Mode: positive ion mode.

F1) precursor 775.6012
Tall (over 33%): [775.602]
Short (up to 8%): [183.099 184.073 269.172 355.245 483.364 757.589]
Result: No annotation. RT 6.1 min.

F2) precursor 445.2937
Tall (over 33%): [285.184 [C19H25O2+] 427.282 [C27H39O4+ (H2O lost)]]
Medium (8 to 33%): [85.065 [C5H9O+] 113.059 [C6H9O2+] 143.085 [C11H11+] 191.106 [C12H15O2+] 267.174 [C19H23O+] 286.188 303.195 [C19H27O3+] 369.241 [C24H33O3+ (C3H8O2 lost)] 445.294 [C27H41O5+ precursor]]
Short (up to 8%): [107.085 [C8H11+] 225.163 [C17H21+] 409.272 [C27H37O3+ (2 H2O lost)]]
Result: Composition C27H41O5+; not identified further. Class: Steroids and steroid derivatives. Estimated probability 1.00. RT 6.1 min.

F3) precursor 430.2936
Tall (over 33%): [214.107 [C10H16NO4+] 412.283 [C26H38NO3+ (H2O lost)]]
Medium (8 to 33%): [161.132 [C12H17+] 170.117 [C9H16NO2+ (piece *c1c(O)c(C(C)CC)n(C)c1O)] 182.117 [C10H16NO2+] 340.226 [C22H30NO2+ (C4H10O2 lost)] 358.236 [C22H32NO3+ (piece *C1C=CC2CC(C)CC(C)C2C1C(=O)c1c(O)c(C(C)CC)n(C)c1O)] 394.273 [C26H36NO2+ (2 H2O lost)] 413.287 430.294 [C26H40NO4+ precursor]]
Short (up to 8%): [196.096 [C10H14NO3+ (piece *C(=O)c1c(O)c(C(C)CC)n(C)c1O)] 215.110 271.205 316.226 [C20H30NO2+]]
Result: Level 2: C26H39NO4 | [M+H]+ | CCC(C)c1c(O)c(C(=O)C2C3C(C)CC(C)CC3C=CC2C2(C)OC2C)c(O)n1C A positional isomer or stereoisomer could give the same spectrum. RT 6.4 min.

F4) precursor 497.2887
Tall (over 33%): [123.080 [C8H11O+] 479.278 [C30H39O5+ (H2O lost)] 497.285 [C30H41O6+ precursor]]
Medium (8 to 33%): [69.070 [C5H9+] 97.065 [C6H9O+] 163.075 [C10H11O2+] 165.091 [C10H13O2+] 328.202 [C21H28O3+•] 329.210 [C21H29O3+] 451.283 [C29H39O4+ (CH2O2 lost)] 461.266 [C30H37O4+ (2 H2O lost)] 480.281]
Short (up to 8%): [285.148 [C18H21O3+] 413.046]
Result: Composition C30H41O6+; not identified further. Estimated probability 1.00. RT 6.1 min.

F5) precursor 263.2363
Tall (over 33%): [67.054 [C5H7+] 81.070 [C6H9+] 93.070 [C7H9+] 95.085 [C7H11+] 109.101 [C8H13+] 121.101 123.116 161.132 [C12H17+] 245.226 [C18H29+ (H2O lost)] 263.236 [C18H31O+ precursor]]
Medium (8 to 33%): [107.085 [C8H11+] 119.085 [C9H11+] 133.101 [C10H13+] 147.116 [C11H15+]]
Result: Composition C18H31O+; not identified further. Class: Fatty Acyls. Estimated probability 1.00. RT 6.2 min.

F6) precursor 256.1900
Tall (over 33%): [83.085 [C6H11+] 167.143 [C11H19O+ (C3H7NO2 lost)]]
Medium (8 to 33%): [57.070 [C4H9+] 69.070 [C5H9+] 73.065 [C4H9O+] 95.085 [C7H11+] 97.065 [C6H9O+] 97.101 [C7H13+] 107.085 [C8H11+] 109.101 [C8H13+] 111.080 [C7H11O+] 123.116 149.132 [C11H17+] 256.190 [C14H26NO3+ precursor]]
Result: Composition C14H26NO3+; not identified further. Estimated probability 1.00. RT 6.4 min.

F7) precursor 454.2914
Tall (over 33%): [313.273 [C19H37O3+]]
Medium (8 to 33%): [57.070 [C4H9+] 62.060 [C2H8NO+] 282.278 [C18H36NO+] 314.276]
Short (up to 8%): [71.085 [C5H11+] 81.070 83.085 85.101 [C6H13+] 95.085 [C7H11+] 109.101 155.010 [C3H8O5P+] 393.239 [C19H38O6P+ (C2H7NO lost)] 436.280]
Result: Lipid: LPE 16:0 (C21H44NO7P, [M+H]+). RT 6.5 min.

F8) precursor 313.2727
Tall (over 33%): [57.070 [C4H9+] 71.085 [C5H11+] 313.273 [C19H37O3+ precursor]]
Medium (8 to 33%): [57.034 [C3H5O+] 67.054 [C5H7+] 69.070 [C5H9+] 81.070 [C6H9+] 83.085 [C6H11+] 85.101 [C6H13+] 95.085 [C7H11+] 97.101 [C7H13+] 109.101 [C8H13+]]
Short (up to 8%): [123.116 257.247 [C16H33O2+ (C3H4O lost)]]
Result: Composition C19H37O3+; not identified further. Class: Glycerolipids. Possibly formed in the source. Estimated probability 1.00. RT 6.3 min.

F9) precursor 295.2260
Tall (over 33%): [67.054 [C5H7+] 69.070 [C5H9+] 81.070 [C6H9+] 87.044 [C4H7O2+] 95.085 [C7H11+] 109.101 [C8H13+] 115.039 [C5H7O3+] 295.226 [C18H31O3+ precursor]]
Medium (8 to 33%): [83.085 [C6H11+] 119.085 [C9H11+] 121.101 133.101 [C10H13+] 141.054 [C7H9O3+] 231.210 [C17H27+ (CH2O2 + H2O lost)]]
Result: Composition C18H31O3+; not identified further. Estimated probability 0.99. RT 6.1 min.

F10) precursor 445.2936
Tall (over 33%): [285.184 [C19H25O2+]]
Medium (8 to 33%): [85.065 [C5H9O+] 107.085 [C8H11+] 113.059 [C6H9O2+] 143.085 [C11H11+] 161.095 [C11H13O+] 191.106 [C12H15O2+] 225.163 [C17H21+] 267.173 [C19H23O+] 286.188 369.241 [C24H33O3+ (C3H8O2 lost)] 427.282 [C27H39O4+ (H2O lost)]]
Short (up to 8%): [249.163 445.293 [C27H41O5+ precursor]]
Result: Composition C27H41O5+; not identified further. Class: Steroids and steroid derivatives. Estimated probability 1.00. RT 6.4 min.

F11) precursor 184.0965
Tall (over 33%): [139.075 [C8H11O2+ (CH3NO lost)] 184.096 [C9H14NO3+ precursor]]
Medium (8 to 33%): [81.070 [C6H9+] 125.059 [C7H9O2+ (C2H5NO lost)] 166.086 [C9H12NO2+ (H2O lost)] 167.070 [C9H11O3+ (NH3 lost)]]
Short (up to 8%): [72.081 [C4H10N+] 86.060 [C4H8NO+ (C5H6O2 lost)] 93.070 [C7H9+ (C2H5NO3 lost)] 97.065 [C6H9O+ (C3H5NO2 lost)] 121.064 [C8H9O+ (CH5NO2 lost)] 121.101 142.049 [C6H8NO3+ (C3H6 lost)] 157.086 [C8H13O3+ (HCN lost)]]
Result: C9H14NO3+; most likely C9H13NO3 as [M+H]+. No structure assigned. Estimated probability 0.92. RT 6.4 min.
Chance of each structure for C9H13NO3 [M+H]+: 3-Aipta, CC(=O)C1=C(O)C(C(C)C)NC1=O, p=20%; something else, p=80%

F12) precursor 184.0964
Tall (over 33%): [139.075 [C8H11O2+ (CH3NO lost)] 184.096 [C9H14NO3+ precursor]]
Medium (8 to 33%): [125.059 [C7H9O2+ (C2H5NO lost)] 166.086 [C9H12NO2+ (H2O lost)] 167.070 [C9H11O3+ (NH3 lost)]]
Short (up to 8%): [72.081 [C4H10N+] 81.070 [C6H9+] 93.070 [C7H9+ (C2H5NO3 lost)] 97.065 [C6H9O+ (C3H5NO2 lost)] 121.065 [C8H9O+ (CH5NO2 lost)] 121.101 142.049 [C6H8NO3+ (C3H6 lost)] 142.086 [C7H12NO2+ (C2H2O lost)] 157.085 [C8H13O3+ (HCN lost)]]
Result: Composition C9H14NO3+; not identified further. Estimated probability 1.00. RT 6.5 min.

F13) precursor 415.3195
Tall (over 33%): [253.194 [C19H25+] 271.205 [C19H27O+]]
Medium (8 to 33%): [69.070 107.085 [C8H11+] 109.101 [C8H13+] 119.085 [C9H11+] 121.101 125.096 [C8H13O+] 147.116 [C11H15+] 157.101 [C12H13+] 159.116 [C12H15+] 272.208 415.319 [C27H43O3+ precursor]]
Short (up to 8%): [133.101 [C10H13+]]
Result: Tentative: diosgenin (C27H42O3, [M+H]+), CC1CCC2(OC1)OC1CC3C4CC=C5CC(O)CCC5(C)C4CCC3(C)C1C2C, or a close isomer. (Lipids and lipid-like molecules > Prenol lipids). RT 6.1 min.

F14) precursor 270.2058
Tall (over 33%): [83.085 [C6H11+] 167.143 [C11H19O+]]
Medium (8 to 33%): [57.070 [C4H9+] 69.070 [C5H9+] 73.065 [C4H9O+] 86.060 [C4H8NO+] 95.085 [C7H11+] 97.065 [C6H9O+] 97.101 [C7H13+] 107.085 [C8H11+] 109.101 [C8H13+] 111.080 [C7H11O+] 149.132 [C11H17+] 270.206 [C15H28NO3+ precursor]]
Result: Composition C15H28NO3+; not identified further. Estimated probability 0.96. RT 6.3 min.

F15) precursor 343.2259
Tall (over 33%): [325.215 [C22H29O2+ (H2O lost)] 343.225 [C22H31O3+ precursor]]
Medium (8 to 33%): [101.059 [C5H9O2+] 225.163 [C17H21+] 283.169 [C19H23O2+ (C3H8O lost)] 285.184 [C19H25O2+ (C3H6O lost)] 297.184 [C20H25O2+ (C2H6O lost)] 307.205 [C22H27O+ (2 H2O lost)] 326.218]
Short (up to 8%): [99.044 [C5H7O2+] 183.116 [C14H15+] 185.132 [C14H17+] 265.195 [C20H25+ (C2H6O3 lost)] 269.153 [C18H21O2+ (C4H10O lost)]]
Result: Composition C22H31O3+; not identified further. Estimated probability 1.00. RT 6.1 min.

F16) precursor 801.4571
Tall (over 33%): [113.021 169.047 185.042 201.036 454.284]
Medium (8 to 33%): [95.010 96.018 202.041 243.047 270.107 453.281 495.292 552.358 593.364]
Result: Unknown. RT 6.4 min.

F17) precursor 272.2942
Tall (over 33%): [272.294 [C17H38NO+ precursor]]
Medium (8 to 33%): [57.070 [C4H9+] 62.060 [C2H8NO+] 71.085 [C5H11+] 85.101 [C6H13+] 86.060 104.070]
Short (up to 8%): [81.070 [C6H9+] 87.044 90.055 95.085 [C7H11+] 109.101 [C8H13+] 137.132 [C10H17+] 151.148]
Result: C17H38NO+; most likely C17H37NO as [M+H]+. No structure assigned. Estimated probability 0.93. RT 6.2 min.

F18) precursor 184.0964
Tall (over 33%): [125.059 [C7H9O2+ (C2H5NO lost)] 139.075 [C8H11O2+ (CH3NO lost)] 184.096 [C9H14NO3+ precursor]]
Medium (8 to 33%): [81.070 [C6H9+] 166.086 [C9H12NO2+ (H2O lost)] 167.070 [C9H11O3+ (NH3 lost)]]
Short (up to 8%): [72.081 [C4H10N+] 86.060 [C4H8NO+ (C5H6O2 lost)] 97.065 [C6H9O+ (C3H5NO2 lost)] 111.080 [C7H11O+ (C2H3NO2 lost)] 121.065 [C8H9O+ (CH5NO2 lost)] 121.101 142.086 [C7H12NO2+ (C2H2O lost)] 157.086 [C8H13O3+ (HCN lost)]]
Result: C9H14NO3+; most likely C9H13NO3 as [M+H]+. No structure assigned. Estimated probability 0.92. RT 6.2 min.
Chance of each structure for C9H13NO3 [M+H]+: 3-Aipta, CC(=O)C1=C(O)C(C(C)C)NC1=O, p=20%; something else, p=80%

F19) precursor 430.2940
Tall (over 33%): [214.107 [C10H16NO4+] 412.283 [C26H38NO3+ (H2O lost)]]
Medium (8 to 33%): [161.132 [C12H17+] 170.117 [C9H16NO2+ (piece *c1c(O)c(C(C)CC)n(C)c1O)] 182.117 [C10H16NO2+] 340.226 [C22H30NO2+ (C4H10O2 lost)] 358.237 [C22H32NO3+ (piece *C1C=CC2CC(C)CC(C)C2C1C(=O)c1c(O)c(C(C)CC)n(C)c1O)] 394.273 [C26H36NO2+ (2 H2O lost)] 413.287 430.294 [C26H40NO4+ precursor]]
Short (up to 8%): [163.148 [C12H19+] 196.096 [C10H14NO3+ (piece *C(=O)c1c(O)c(C(C)CC)n(C)c1O)] 196.133 [C11H18NO2+] 215.110]
Result: C26H39NO4, [M+H]+, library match (level 2). SMILES CCC(C)c1c(O)c(C(=O)C2C3C(C)CC(C)CC3C=CC2C2(C)OC2C)c(O)n1C. RT 6.2 min.

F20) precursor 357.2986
Tall (over 33%): [67.054 [C5H7+] 69.070 [C5H9+] 81.070 [C6H9+] 83.085 [C6H11+] 95.085 [C7H11+] 97.101 [C7H13+] 107.085 [C8H11+] 109.101 [C8H13+] 121.101 135.116 [C10H15+] 149.132 [C11H17+] 247.241 [C18H31+] 265.252 [C18H33O+ (C3H8O3 lost)] 339.288 [C21H39O3+ (H2O lost)]]
Result: C21H40O4, seen as [M+H]+: MG 18:1. Compound class: monoacylglycerol. RT 6.4 min.

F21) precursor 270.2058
Tall (over 33%): [83.085 [C6H11+] 167.143 [C11H19O+]]
Medium (8 to 33%): [57.070 [C4H9+] 69.070 [C5H9+] 73.065 [C4H9O+] 86.060 [C4H8NO+] 95.085 [C7H11+] 97.065 [C6H9O+] 97.101 [C7H13+] 107.085 [C8H11+] 109.101 [C8H13+] 111.080 [C7H11O+] 149.132 [C11H17+] 270.206 [C15H28NO3+ precursor]]
Result: Composition C15H28NO3+; not identified further. Estimated probability 0.96. RT 6.1 min.

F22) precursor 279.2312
Tall (over 33%): [67.054 [C5H7+] 81.070 [C6H9+] 95.085 [C7H11+] 109.101 [C8H13+] 123.116 279.231 [C18H31O2+ precursor]]
Medium (8 to 33%): [69.070 [C5H9+] 121.101 137.132 [C10H17+]]
Short (up to 8%): [83.085 [C6H11+] 93.070 [C7H9+] 107.085 [C8H11+] 135.116 [C10H15+] 173.132]
Result: Composition C18H31O2+; not identified further. Class: Fatty Acyls. Estimated probability 1.00. RT 6.3 min.

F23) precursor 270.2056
Tall (over 33%): [83.085 [C6H11+] 95.085 [C7H11+] 167.143 [C11H19O+]]
Medium (8 to 33%): [57.070 [C4H9+] 69.070 [C5H9+] 73.065 [C4H9O+] 86.060 [C4H8NO+] 97.065 [C6H9O+] 97.101 [C7H13+] 107.085 [C8H11+] 109.101 [C8H13+] 111.080 [C7H11O+] 149.132 [C11H17+] 270.206 [C15H28NO3+ precursor]]
Result: Composition C15H28NO3+; not identified further. Estimated probability 0.96. RT 6.5 min.

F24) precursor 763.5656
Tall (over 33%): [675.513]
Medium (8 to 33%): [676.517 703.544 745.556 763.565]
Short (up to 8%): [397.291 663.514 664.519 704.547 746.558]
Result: Not annotated. RT 6.2 min.

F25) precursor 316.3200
Tall (over 33%): [316.320 [C19H42NO2+ precursor]]
Medium (8 to 33%): [88.075 106.086]
Short (up to 8%): [57.070 [C4H9+] 70.065 71.085 [C5H11+] 85.101 [C6H13+] 102.091 298.309 [C19H40NO+ (H2O lost)]]
Result: Composition C19H42NO2+; not identified further. Estimated probability 1.00. RT 6.2 min.

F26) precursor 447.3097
Tall (over 33%): [287.200 [C19H27O2+]]
Medium (8 to 33%): [85.065 [C5H9O+] 113.059 [C6H9O2+] 288.203 371.257 [C24H35O3+ (C3H8O2 lost)] 429.298 [C27H41O4+ (H2O lost)]]
Short (up to 8%): [95.049 107.085 [C8H11+] 121.101 145.101 159.116 214.107 430.302 447.310 [C27H43O5+ precursor]]
Result: Composition C27H43O5+; not identified further. Class: Steroids and steroid derivatives. Estimated probability 1.00. RT 6.5 min.

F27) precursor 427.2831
Tall (over 33%): [285.184 [C19H25O2+]]
Medium (8 to 33%): [85.065 [C5H9O+] 95.085 [C7H11+] 107.085 [C8H11+] 113.059 [C6H9O2+] 143.085 [C11H11+] 161.096 [C11H13O+] 171.116 [C13H15+] 191.106 [C12H15O2+] 225.163 [C17H21+] 249.163 [C19H21+] 267.173 [C19H23O+] 286.188 427.281 [C27H39O4+ precursor]]
Result: Composition C27H39O4+; not identified further. Estimated probability 1.00. RT 6.4 min.

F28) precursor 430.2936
Tall (over 33%): [214.107 [C10H16NO4+] 412.283 [C26H38NO3+ (H2O lost)]]
Medium (8 to 33%): [161.132 [C12H17+] 170.117 [C9H16NO2+ (piece *c1c(O)c(C(C)CC)n(C)c1O)] 182.117 [C10H16NO2+] 340.226 [C22H30NO2+ (C4H10O2 lost)] 358.237 [C22H32NO3+ (piece *C1C=CC2CC(C)CC(C)C2C1C(=O)c1c(O)c(C(C)CC)n(C)c1O)] 394.273 [C26H36NO2+ (2 H2O lost)] 413.286 430.294 [C26H40NO4+ precursor]]
Short (up to 8%): [163.148 [C12H19+] 196.096 [C10H14NO3+ (piece *C(=O)c1c(O)c(C(C)CC)n(C)c1O)] 196.133 [C11H18NO2+] 316.226 [C20H30NO2+]]
Result: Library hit: CCC(C)c1c(O)c(C(=O)C2C3C(C)CC(C)CC3C=CC2C2(C)OC2C)c(O)n1C; C26H39NO4; [M+H]+. Stereochemistry is not determined. RT 6.6 min.

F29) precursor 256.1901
Tall (over 33%): [83.085 [C6H11+] 167.143 [C11H19O+ (C3H7NO2 lost)]]
Medium (8 to 33%): [57.070 [C4H9+] 69.070 [C5H9+] 73.065 [C4H9O+] 95.085 [C7H11+] 97.065 [C6H9O+] 97.101 [C7H13+] 107.085 [C8H11+] 109.101 [C8H13+] 111.080 [C7H11O+] 123.116 149.132 [C11H17+] 256.190 [C14H26NO3+ precursor]]
Result: Composition C14H26NO3+; not identified further. Estimated probability 1.00. RT 6.3 min.

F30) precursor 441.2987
Tall (over 33%): [59.049 [C3H7O+] 85.065 [C5H9O+] 111.080 [C7H11O+] 143.085 [C11H11+] 267.174 [C19H23O+] 299.200 [C20H27O2+] 441.299 [C28H41O4+ precursor]]
Medium (8 to 33%): [69.070 [C5H9+] 81.070 [C6H9+] 95.085 [C7H11+] 109.101 [C8H13+] 113.059 [C6H9O2+] 249.163 [C19H21+] 423.288 [C28H39O3+ (H2O lost)]]
Result: Composition C28H41O4+; not identified further. Estimated probability 0.98. RT 6.3 min.

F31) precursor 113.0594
Tall (over 33%): [69.033 [C4H5O+ (C2H4O lost)] 113.059 [C6H9O2+ precursor]]
Medium (8 to 33%): [96.081]
Short (up to 8%): [53.002 67.054 [C5H7+ (CH2O2 lost)] 68.049 69.070 [C5H9+ (CO2 lost)] 70.029 70.037 70.065 72.081 79.054 95.085 96.008]
Result: Composition C6H9O2+; not identified further. Estimated probability 1.00. RT 6.3 min.
Chance of each structure for C6H10O3 [M+H-H2O]+: (Hydroxyethyl)methacrylate, C=C(C)C(=O)OCCO, p=39%; something else, p=61%

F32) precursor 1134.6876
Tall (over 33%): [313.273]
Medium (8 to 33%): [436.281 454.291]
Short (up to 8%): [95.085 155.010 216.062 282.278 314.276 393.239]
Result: Unknown. RT 6.4 min.

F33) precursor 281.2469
Tall (over 33%): [55.054 [C4H7+] 57.070 [C4H9+] 67.054 [C5H7+] 69.070 [C5H9+] 71.085 [C5H11+] 81.070 [C6H9+] 83.085 [C6H11+] 95.085 [C7H11+] 97.101 [C7H13+] 107.085 [C8H11+] 109.101 [C8H13+] 111.117 [C8H15+] 133.101 [C10H13+] 245.226 [C18H29+ (2 H2O lost)]]
Result: Composition C18H33O2+; not identified further. Class: Fatty Acyls. Estimated probability 1.00. RT 6.2 min.

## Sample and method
Source: Alternaria
Instrument: Q Exactive
Run details: material: fungal culture extract; time: 3 weeks; extract: ethyl acetate; method: C18 reverse phase, positive ESI, Q Exactive
Dataset: Chemical and Genetic Fungal Diversity
